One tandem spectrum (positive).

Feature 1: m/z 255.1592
- LOW ABUNDANCE: 173.1330 [C13H17+ loss of CH6O4]
- LESS ABUNDANT: 69.0707 [C5H9+] / 81.0706 [C6H9+] / 89.0604 / 93.0705 [C7H9+] / 95.0861 [C7H11+] / 97.0654 [C6H9O+] / 99.0810 [C6H11O+] / 107.0860 [C8H11+] / 109.0651 [C7H9O+] / 109.1017 [C8H13+] / 111.0810 [C7H11O+] / 113.0602 [C6H9O2+] / 119.0859 [C9H11+] / 121.1016 [C9H13+] / 123.0809 [C8H11O+] / 123.1172 [C9H15+] / 125.0965 [C8H13O+] / 133.1015 [C10H13+] / 135.1171 [C10H15+] / 137.0964 [C9H13O+] / 139.0757 [C8H11O2+] / 139.1120 [C9H15O+] / 147.1171 [C11H15+] / 151.1120 [C10H15O+] / 159.1171 [C12H15+ loss of C2H8O4] / 163.1120 [C11H15O+ loss of C3H8O3] / 177.1278 [C12H17O+ loss of C2H6O3] / 179.1071 [C11H15O2+ loss of C3H8O2] / 191.1800 / 201.1643 / 219.1408 / 219.1747
- ABUNDANT: 71.0499 [C4H7O+] / 149.1327 [C11H17+] / 237.1852
Assignment: Ion C14H23O4+, likely [M+H]+ of C14H22O4; structure open. Estimated probability 0.91. Observed at 765 s.
Possible structures for C14H22O4 [M+H]+ (probability): CC1CCC2C(C)(O)OC3OC4(C)CCC1C32O4, p=0.10 | not listed, p=0.90

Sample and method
Sample origin: Mus musculus
Instrument: Q-Exactive
Study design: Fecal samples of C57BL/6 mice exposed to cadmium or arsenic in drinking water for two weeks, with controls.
This injection: method: nanoLC Q-Exactive positive DDA; material: feces; time: 2 weeks exposure; strain: C57BL/6; medium: drinking water
Title: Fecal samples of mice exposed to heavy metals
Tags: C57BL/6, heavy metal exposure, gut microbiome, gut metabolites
